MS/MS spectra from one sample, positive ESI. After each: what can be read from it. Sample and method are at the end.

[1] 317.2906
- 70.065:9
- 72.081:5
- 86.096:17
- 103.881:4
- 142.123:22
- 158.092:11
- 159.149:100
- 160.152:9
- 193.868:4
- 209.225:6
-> The ion is C16H37N4O2+. Confidence 0.99. Eluted at 0.4 min.
Peak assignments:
  159.149 C8H19N2O+
  158.092 C6H12N3O2+
  142.123 C8H16NO+
  86.096 C5H12N+
  72.081 C4H10N+
  70.065 C4H8N+

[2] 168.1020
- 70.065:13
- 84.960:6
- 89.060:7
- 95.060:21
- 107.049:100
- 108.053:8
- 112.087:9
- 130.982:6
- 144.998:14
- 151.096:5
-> The ion is C9H14NO2+. Confidence 1.00. Eluted at 0.4 min.
Peak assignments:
  107.049 C7H7O+
  70.065 C4H8N+

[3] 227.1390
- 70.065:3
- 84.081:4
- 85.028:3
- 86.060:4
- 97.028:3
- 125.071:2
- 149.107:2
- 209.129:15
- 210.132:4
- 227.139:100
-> Ion C11H19N2O3+, likely [M+H]+ of C11H18N2O3; structure open. Confidence 0.86. Eluted at 0.3 min.
Candidates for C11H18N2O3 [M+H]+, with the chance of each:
  cyclo(2-Hydroxy-Pro-Leu), CC(C)CC1NC(=O)C2(O)CCCN2C1=O 0.08
  O=C1C2CCCCC2N(O)C2C(O)CCN12 0.03
  CC(C)CC1NC(=O)C2C(O)CCN2C1=O 0.03
  CC(C)CC1N=C(O)C2CCC(O)N2C1=O 0.03
  something else 0.83
Peak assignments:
  227.139 C11H19N2O3+ (precursor)
  209.129 C11H17N2O2+
  149.107 C9H13N2+
  125.071 C6H9N2O+
  97.028 C5H5O2+
  86.060 C4H8NO+
  85.028 C4H5O2+
  84.081 C5H10N+
  70.065 C4H8N+

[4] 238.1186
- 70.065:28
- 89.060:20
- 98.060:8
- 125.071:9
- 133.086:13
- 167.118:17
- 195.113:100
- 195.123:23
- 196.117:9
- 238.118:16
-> The ion is C11H16N3O3+. Confidence 0.91. Eluted at 0.5 min.
Peak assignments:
  238.118 C11H16N3O3+ (precursor)
  195.113 C10H15N2O2+
  167.118 C9H15N2O+
  125.071 C6H9N2O+
  98.060 C5H8NO+
  70.065 C4H8N+

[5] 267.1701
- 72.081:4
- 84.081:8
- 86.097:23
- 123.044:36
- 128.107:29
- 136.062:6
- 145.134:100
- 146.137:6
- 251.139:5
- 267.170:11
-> Ion C14H23N2O3+, likely [M+H]+ of C14H22N2O3; structure open. Class: Phenols. Confidence 0.99. Eluted at 0.6 min.
Candidates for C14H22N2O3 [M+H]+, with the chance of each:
  CC(=O)NCCCCCNCc1ccc(O)c(O)c1 (in silico) 0.17
  CC(=O)NCCCCCNCc1cccc(O)c1O (in silico) 0.06
  something else 0.77
Peak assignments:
  267.170 C14H23N2O3+ (precursor)
  251.139 C13H19N2O3+
  145.134 C7H17N2O+
  128.107 C7H14NO+
  123.044 C7H7O2+
  86.097 C5H12N+
  84.081 C5H10N+

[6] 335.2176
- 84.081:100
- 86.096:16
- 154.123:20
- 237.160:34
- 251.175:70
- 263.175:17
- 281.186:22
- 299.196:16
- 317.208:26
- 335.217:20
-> Ion C15H31N2O6+, likely [M+H]+ of C15H30N2O6; structure open. Confidence 0.91. Eluted at 0.4 min.
Candidates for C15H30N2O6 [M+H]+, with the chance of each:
  CCCC(=O)NCCCCCNCC(=O)C(O)C(O)C(O)CO (in silico) 0.11
  something else 0.89
Peak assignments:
  335.217 C15H31N2O6+ (precursor)
  317.208 C15H29N2O5+
  299.196 C15H27N2O4+
  281.186 C15H25N2O3+
  263.175 C15H23N2O2+
  251.175 C14H23N2O2+
  237.160 C13H21N2O2+
  154.123 C9H16NO+
  86.096 C5H12N+
  84.081 C5H10N+

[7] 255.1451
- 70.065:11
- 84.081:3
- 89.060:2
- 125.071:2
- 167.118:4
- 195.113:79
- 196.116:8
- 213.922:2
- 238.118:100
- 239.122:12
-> Ion C11H19N4O3+, likely [M+H]+ of C11H18N4O3; structure open. Confidence 0.77. Eluted at 0.5 min.
Candidates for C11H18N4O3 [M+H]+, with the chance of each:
  NC(=O)NCCCC1NC(=O)C2CCCN2C1=O (in silico) 0.22
  something else 0.78
Peak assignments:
  238.118 C11H16N3O3+
  195.113 C10H15N2O2+
  167.118 C9H15N2O+
  70.065 C4H8N+

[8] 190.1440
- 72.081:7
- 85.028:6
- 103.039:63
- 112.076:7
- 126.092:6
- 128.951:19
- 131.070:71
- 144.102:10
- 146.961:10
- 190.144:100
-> The ion is C9H20NO3+. Confidence 0.97. Eluted at 0.3 min.
Candidates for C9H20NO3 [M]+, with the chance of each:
  [(2R)-4-ethoxy-2-hydroxy-4-oxobutyl]-trimethylazanium, CCOC(=O)CC(O)C[N+](C)(C)C 0.39
  something else 0.61
Peak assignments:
  190.144 C9H20NO3+ (precursor)
  144.102 C7H14NO2+
  131.070 C6H11O3+
  126.092 C7H12NO+
  112.076 C6H10NO+
  103.039 C4H7O3+
  85.028 C4H5O2+
  72.081 C4H10N+

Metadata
Species: Homo sapiens
MS platform: Q Exactive
Preparation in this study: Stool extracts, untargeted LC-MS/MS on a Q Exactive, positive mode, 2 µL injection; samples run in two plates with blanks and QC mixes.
Clinical group: schizophrenia
Method: positive mode, Q Exactive
Material: stool
Project: Schizophrenia and aging study
Accession: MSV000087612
